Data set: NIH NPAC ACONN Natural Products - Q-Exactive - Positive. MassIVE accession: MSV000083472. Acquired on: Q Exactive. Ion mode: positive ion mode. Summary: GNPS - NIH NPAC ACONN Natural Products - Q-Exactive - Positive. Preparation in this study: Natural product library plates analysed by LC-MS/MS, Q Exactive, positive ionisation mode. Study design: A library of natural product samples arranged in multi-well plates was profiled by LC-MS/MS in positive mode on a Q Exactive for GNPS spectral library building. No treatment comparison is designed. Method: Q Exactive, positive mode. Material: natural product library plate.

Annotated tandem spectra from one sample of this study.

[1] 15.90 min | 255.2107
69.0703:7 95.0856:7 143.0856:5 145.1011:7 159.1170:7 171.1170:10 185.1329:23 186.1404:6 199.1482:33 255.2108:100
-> Ion formula C19H27+; adduct and structure open. (p = 1.00).
Fragment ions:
  m/z 69.0703 C5H9+
  m/z 95.0856 C7H11+
  m/z 143.0856 C11H11+
  m/z 145.1011 C11H13+
  m/z 159.1170 C12H15+ (C7H12 lost)
  m/z 171.1170 C13H15+ (C6H12 lost)
  m/z 185.1329 C14H17+ (C5H10 lost)
  m/z 186.1404 C14H18+•
  m/z 199.1482 C15H19+ (C4H8 lost)
  m/z 255.2108 precursor

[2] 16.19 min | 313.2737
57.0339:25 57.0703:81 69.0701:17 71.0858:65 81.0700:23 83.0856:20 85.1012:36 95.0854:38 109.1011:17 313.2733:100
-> Ion formula C19H37O3+; adduct and structure open. Likely class: Glycerolipids. (p = 1.00).
Fragment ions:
  m/z 57.0339 C3H5O+
  m/z 57.0703 C4H9+
  m/z 69.0701 C5H9+
  m/z 71.0858 C5H11+
  m/z 81.0700 C6H9+
  m/z 83.0856 C6H11+
  m/z 85.1012 C6H13+
  m/z 95.0854 C7H11+
  m/z 109.1011 C8H13+
  m/z 313.2733 precursor

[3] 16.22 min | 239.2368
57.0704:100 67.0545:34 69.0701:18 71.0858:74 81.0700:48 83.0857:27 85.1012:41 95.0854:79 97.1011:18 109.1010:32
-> Ion formula C16H31O+; adduct and structure open. Likely class: Fatty Acyls. (p = 1.00).
Fragment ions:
  m/z 57.0704 C4H9+
  m/z 67.0545 C5H7+
  m/z 69.0701 C5H9+
  m/z 71.0858 C5H11+
  m/z 81.0700 C6H9+
  m/z 83.0857 C6H11+
  m/z 85.1012 C6H13+
  m/z 95.0854 C7H11+
  m/z 97.1011 C7H13+
  m/z 109.1010 C8H13+

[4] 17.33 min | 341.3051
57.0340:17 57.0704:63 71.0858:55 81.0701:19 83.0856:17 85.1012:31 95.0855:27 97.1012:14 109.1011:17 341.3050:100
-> Ion formula C21H41O3+; adduct and structure open. Likely class: Glycerolipids. (p = 1.00).
Fragment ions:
  m/z 57.0340 C3H5O+
  m/z 57.0704 C4H9+
  m/z 71.0858 C5H11+
  m/z 81.0701 C6H9+
  m/z 83.0856 C6H11+
  m/z 85.1012 C6H13+
  m/z 95.0855 C7H11+
  m/z 97.1012 C7H13+
  m/z 109.1011 C8H13+
  m/z 341.3050 precursor

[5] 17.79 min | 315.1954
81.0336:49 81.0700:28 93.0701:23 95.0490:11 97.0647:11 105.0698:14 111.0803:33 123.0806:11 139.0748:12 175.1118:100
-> Ion formula C20H27O3+; adduct and structure open. (p = 0.99).
Fragment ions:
  m/z 81.0336 C5H5O+
  m/z 81.0700 C6H9+
  m/z 93.0701 C7H9+
  m/z 95.0490 C6H7O+
  m/z 97.0647 C6H9O+
  m/z 105.0698 C8H9+
  m/z 111.0803 C7H11O+
  m/z 123.0806 C8H11O+
  m/z 139.0748 C8H11O2+
  m/z 175.1118 C12H15O+

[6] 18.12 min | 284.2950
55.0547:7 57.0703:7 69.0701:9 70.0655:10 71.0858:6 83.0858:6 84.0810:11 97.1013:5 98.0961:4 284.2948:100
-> C18H38NO+; most likely C18H37NO as [M+H]+. No structure assigned. (p = 0.89).
Ranked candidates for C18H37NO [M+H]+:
  0.18 N-octadecylidenehydroxylamine, CCCCCCCCCCCCCCCCCC=NO
  0.82 something else
Fragment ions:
  m/z 55.0547 C4H7+
  m/z 57.0703 C4H9+
  m/z 69.0701 C5H9+
  m/z 70.0655 C4H8N+
  m/z 71.0858 C5H11+
  m/z 83.0858 C6H11+
  m/z 84.0810 C5H10N+
  m/z 97.1013 C7H13+
  m/z 98.0961 C6H12N+
  m/z 284.2948 precursor
